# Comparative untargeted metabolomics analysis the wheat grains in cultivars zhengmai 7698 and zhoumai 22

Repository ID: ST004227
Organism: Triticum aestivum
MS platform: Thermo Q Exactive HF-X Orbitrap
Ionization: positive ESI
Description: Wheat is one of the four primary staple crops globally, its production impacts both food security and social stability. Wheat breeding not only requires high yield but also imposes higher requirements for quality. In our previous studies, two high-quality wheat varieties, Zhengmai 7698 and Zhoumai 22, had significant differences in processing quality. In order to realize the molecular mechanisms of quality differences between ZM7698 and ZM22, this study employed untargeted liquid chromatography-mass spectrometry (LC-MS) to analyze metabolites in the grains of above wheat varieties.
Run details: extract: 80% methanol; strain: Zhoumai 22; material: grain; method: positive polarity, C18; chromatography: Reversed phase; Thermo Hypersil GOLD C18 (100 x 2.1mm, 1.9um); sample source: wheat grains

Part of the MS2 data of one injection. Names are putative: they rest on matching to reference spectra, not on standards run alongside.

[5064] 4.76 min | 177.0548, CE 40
84.9602/0.054,
119.0493/0.023 C8H7O+ (loss of C2H2O2),
121.0649/0.024 C8H9O+ (loss of C2O2),
130.9788/0.022,
134.0361/0.080 C8H6O2+•,
145.0278/0.025,
149.0596/0.028 C9H9O2+ (loss of CO),
160.0755/0.096,
162.0309/0.336 C9H6O3+•,
177.0542/1.000 C10H9O3+ (precursor)
Result: Composition C10H9O3+; not identified further. Estimated probability 1.00.

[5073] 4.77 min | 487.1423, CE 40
85.0290/0.027 C4H5O2+,
145.0494/0.012 C6H9O4+,
162.0287/0.015 C7H7NaO3+•,
185.0426/0.015 C6H10NaO5+,
203.0529/0.014 C6H12NaO6+,
217.9926/0.018,
325.0884/0.015,
331.0993/0.015,
347.0947/0.036 C12H20NaO10+,
487.1419/1.000 C19H28NaO13+ (precursor)
Result: Likely formula C19H28O13 ([M+Na]+, ion C19H28NaO13+). Estimated probability 0.95.

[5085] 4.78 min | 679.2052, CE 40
201.0372/0.048 C6H10NaO6+,
347.0946/0.114 C12H20NaO10+,
356.0190/0.102,
363.0901/0.045 C12H20NaO11+,
365.1053/0.120 C12H22NaO11+,
378.0245/0.030,
421.1320/0.040 C15H26NaO12+,
493.1528/0.044 C18H30NaO14+,
509.1486/0.066 C18H30NaO15+,
679.2051/1.000 C26H40NaO19+ (precursor)
Result: Likely formula C26H40O19 ([M+Na]+, ion C26H40NaO19+). Estimated probability 0.94.

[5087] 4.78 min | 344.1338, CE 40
85.0291/0.193 C4H5O2+,
97.0287/0.074 C5H5O2+,
119.0494/0.249 C8H7O+,
127.0391/0.060 C6H7O3+,
136.0757/0.625 C8H10NO+,
182.0814/1.000 C9H12NO3+,
214.7988/0.062,
214.8245/0.238,
301.0879/0.066,
344.1341/0.185 C15H22NO8+ (precursor)
Result: Likely formula C15H21NO8 ([M+H]+, ion C15H22NO8+). Class: Carboxylic acids and derivatives. Estimated probability 0.96.
Ranked candidates for C15H21NO8 [M+H]+: beta-Glucopyranosyl-O-tyrosine, NC(Cc1ccc(OC2OC(CO)C(O)C(O)C2O)cc1)C(=O)O: 0.27; O=C(O)C(Cc1ccc(O)cc1)NC1OC(CO)C(O)C(O)C1O: 0.24; something else: 0.49

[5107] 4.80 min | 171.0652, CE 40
65.0393/0.094 C5H5+,
68.9978/0.034,
83.0497/0.055 C5H7O+ (loss of C3H4O3),
93.0339/0.077 C6H5O+ (loss of C2H6O3),
111.0442/0.505 C6H7O2+ (loss of C2H4O2),
121.0397/0.038,
139.0388/1.000 C7H7O3+ (loss of CH4O),
171.0657/0.132 C8H11O4+ (precursor)
Result: Composition C8H11O4+; not identified further. Estimated probability 1.00.

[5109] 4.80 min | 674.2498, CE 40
85.0290/0.356 C4H5O2+,
97.0289/0.106 C5H5O2+,
111.0444/0.125 C6H7O2+,
127.0391/0.098 C6H7O3+,
139.0389/0.533 C7H7O3+,
145.0496/0.173 C6H9O4+,
163.0601/0.133 C6H11O5+,
171.0652/1.000 C8H11O4+,
215.2204/0.108,
297.0970/0.075 C14H17O7+
Result: Composition C26H44NO19+; not identified further. Estimated probability 1.00.

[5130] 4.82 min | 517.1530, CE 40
169.0480/0.009 C6H10NaO4+,
185.0428/0.012 C6H10NaO5+,
192.0398/0.008 C8H9NaO4+•,
203.0532/0.016 C6H12NaO6+,
245.0635/0.007 C8H14NaO7+,
300.9561/0.008,
331.1000/0.014 C12H20NaO9+,
347.0961/0.031 C12H20NaO10+,
356.0196/0.040,
517.1526/1.000 C20H30NaO14+ (precursor)
Result: Likely formula C20H30O14 ([M+Na]+, ion C20H30NaO14+). Estimated probability 0.98.

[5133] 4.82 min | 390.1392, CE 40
81.0339/0.150 C5H5O+,
85.0289/0.117 C4H5O2+,
106.0291/0.541 C6H4NO+,
109.0284/0.125 C6H5O2+,
124.0394/1.000 C6H6NO2+,
127.0391/0.084 C6H7O3+,
215.9429/0.177,
250.0705/0.231,
268.0814/0.706 C12H14NO6+,
390.1379/0.321 C16H24NO10+ (precursor)
Result: Likely formula C16H23NO10 ([M+H]+, ion C16H24NO10+). Estimated probability 0.96.
Ranked candidates for C16H23NO10 [M+H]+: O=C(OCC1OC(OCC(O)C(O)CO)C(O)C(O)C1O)c1cccnc1 (in silico): 0.22; something else: 0.78

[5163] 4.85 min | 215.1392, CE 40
55.0550/0.052 C4H7+,
70.0658/0.194 C4H8N+ pyrrolinium (proline/pyrrolidine immonium),
72.0814/0.579 C4H10N+ valine immonium,
113.0348/0.151,
116.0708/1.000 C5H10NO2+ (piece *N1CCCC1C(=O)O),
169.0611/0.035,
215.1392/0.198 C10H19N2O3+ (precursor)
Result: Valylproline, C10H18N2O3, [M+H]+, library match (level 2). SMILES CC(C)C(N)C(=O)N1CCCC1C(=O)O. (Organic acids and derivatives > Carboxylic acids and derivatives)

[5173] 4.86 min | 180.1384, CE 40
84.9602/0.038,
105.0703/0.020 C8H9+ (loss of C3H9NO),
106.0289/0.019,
110.0268/0.015,
134.0271/0.013,
134.0963/0.013 C9H12N+ (loss of C2H6O),
145.1011/0.017 C11H13+ (loss of H2O + NH3),
152.1070/0.098 C9H14NO+ (loss of C2H4),
162.1277/0.076 C11H16N+ (loss of H2O),
180.1380/1.000 C11H18NO+ (precursor)
Result: Composition C11H18NO+; not identified further. Estimated probability 0.94.

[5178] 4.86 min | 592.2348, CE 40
69.0340/0.107 C4H5O+,
85.0289/0.113 C4H5O2+,
86.0605/0.313 C4H8NO+,
87.0445/0.232 C4H7O2+,
111.0554/0.110 C5H7N2O+,
128.0819/0.111 C5H10N3O+,
146.0924/0.170 C5H12N3O2+,
290.1340/0.163,
300.9693/0.101 C6H5O14+,
592.2353/1.000 C24H38N3O14+ (precursor)
Result: Likely formula C24H37N3O14 ([M+H]+, ion C24H38N3O14+). Estimated probability 0.91.

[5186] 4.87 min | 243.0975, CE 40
70.0657/0.055 C4H8N+,
84.9603/0.065,
99.0444/0.076 C5H7O2+,
113.0349/0.152 C4H5N2O2+,
117.0550/0.189 C5H9O3+,
127.0503/1.000 C5H7N2O2+,
182.0573/0.060,
184.9127/0.064,
215.1262/0.059,
215.1520/0.199
Result: Likely formula C10H14N2O5 ([M+H]+, ion C10H15N2O5+). Estimated probability 0.97.
Ranked candidates for C10H14N2O5 [M+H]+: Thymidine, Cc1cn(C2CC(O)C(CO)O2)c(=O)[nH]c1=O: 0.14; something else: 0.86

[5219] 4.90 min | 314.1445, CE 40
69.0341/0.046 C4H5O+,
70.0657/0.054,
71.0498/0.093 C4H7O+,
85.0290/0.177 C4H5O2+,
89.0602/1.000 C4H9O2+,
127.0393/0.048 C6H7O3+,
135.0653/0.523 C5H11O4+,
145.0498/0.044 C6H9O4+,
216.2509/0.128,
300.9667/0.047
Result: Likely formula C11H20O9 ([M+NH4]+, ion C11H24NO9+). Estimated probability 0.98.

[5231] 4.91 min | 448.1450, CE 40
69.0342/0.098 C4H5O+,
85.0289/0.158 C4H5O2+,
106.0290/0.607 C6H4NO+,
124.0394/1.000 C6H6NO2+,
127.0389/0.153 C6H7O3+,
250.0710/0.195 C12H12NO5+,
259.1187/0.141 C12H19O6+,
268.0815/0.540 C12H14NO6+,
286.0920/0.711 C12H16NO7+,
430.1353/0.101 C18H24NO11+ (loss of H2O)
Result: Likely formula C18H25NO12 ([M+H]+, ion C18H26NO12+). Estimated probability 0.96.
Ranked candidates for C18H25NO12 [M+H]+: O=C(OCC1OC(OC2(CO)OC(CO)C(O)C2O)C(O)C(O)C1O)c1cccnc1 (in silico): 0.16; O=C(OCC1OC(OC2OC(CO)C(O)C(O)C2O)C(O)C(O)C1O)c1cccnc1 (in silico): 0.05; something else: 0.79

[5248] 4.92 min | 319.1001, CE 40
85.0289/0.010 C4H5O2+,
139.0367/0.009 C5H8NaO3+,
157.0471/0.151 C5H10NaO4+,
159.0924/0.014,
174.0394/0.008,
185.0424/0.029 C6H10NaO5+,
203.0532/0.041 C6H12NaO6+,
215.1165/0.034,
273.0948/0.084 C10H18NaO7+ (loss of CH2O2),
319.0996/1.000 C11H20NaO9+ (precursor)
Result: Likely formula C11H20O9 ([M+Na]+, ion C11H20NaO9+). Estimated probability 0.97.

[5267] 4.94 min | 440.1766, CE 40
70.0659/0.143 C4H8N+,
74.0244/0.203 C2H4NO2+,
85.0290/0.168 C4H5O2+,
88.0763/0.133 C4H10NO+,
127.0393/0.151 C6H7O3+,
134.0812/0.799 C5H12NO3+,
176.0708/1.000 C10H10NO2+,
193.0979/0.261,
300.9763/0.182,
440.1719/0.313
Result: Composition C17H30NO12+; not identified further. Estimated probability 0.95.

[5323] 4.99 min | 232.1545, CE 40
60.0815/0.067 C3H10N+,
72.0814/0.099 C4H10N+,
85.0289/1.000 C4H5O2+,
144.0446/0.059,
159.0953/0.099,
160.0791/0.313,
173.0807/0.166 C8H13O4+ (loss of C3H9N),
176.0713/0.057,
183.9129/0.083,
232.1539/0.615 C11H22NO4+ (precursor)
Result: acylcarnitine; CAR 4:0; C11H21NO4; [M+H]+.

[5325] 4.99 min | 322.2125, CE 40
72.0814/0.074 C4H10N+,
112.1123/0.062 C7H14N+,
117.0337/0.088 C8H5O+,
145.0284/0.541 C9H5O2+,
177.0546/0.998 C10H9O3+,
178.0582/0.049,
234.1127/0.047 C13H16NO3+ (loss of C4H12N2),
248.1282/0.079 C14H18NO3+ (loss of C3H10N2),
305.1856/0.050 C17H25N2O3+ (loss of NH3),
322.2127/1.000 C17H28N3O3+ (precursor)
Result: Likely formula C17H27N3O3 ([M+H]+, ion C17H28N3O3+). Class: Phenols. Estimated probability 1.00.
Ranked candidates for C17H27N3O3 [M+H]+: COc1cc(C=CC(=O)NCCCCNCCCN)ccc1O: 0.30; COc1cc(C=CC(=O)NCCCNCCCCN)ccc1O (in silico): 0.07; something else: 0.63

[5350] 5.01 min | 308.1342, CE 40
70.0657/0.111 C4H8N+,
76.0221/0.064,
82.0656/0.067 C5H8N+,
100.0760/0.265 C5H10NO+,
110.0603/0.149 C6H8NO+,
128.0707/0.217 C6H10NO2+,
146.0810/1.000 C6H12NO3+,
163.0388/0.184 C9H7O3+,
216.2180/0.069,
290.1328/0.087
Result: Likely formula C12H21NO8 ([M+H]+, ion C12H22NO8+). Estimated probability 0.93.

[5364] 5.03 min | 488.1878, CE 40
69.0343/0.075 C4H5O+,
85.0288/0.079 C4H5O2+,
86.0606/0.294 C4H8NO+,
87.0447/0.165 C4H7O2+,
111.0555/0.075 C5H7N2O+,
128.0816/0.096 C5H10N3O+,
146.0923/0.233 C5H12N3O2+,
204.0659/0.076 C11H10NO3+,
290.1350/0.263 C11H20N3O6+,
488.1884/1.000 C20H30N3O11+ (precursor)
Result: Likely formula C20H29N3O11 ([M+H]+, ion C20H30N3O11+). Estimated probability 0.95.
Ranked candidates for C20H29N3O11 [M+H]+: COc1cc(C(=O)O)cc(OC)c1OC1OC(COC(=O)CCCN=C(N)N)C(O)C(O)C1O (in silico): 0.21; something else: 0.79
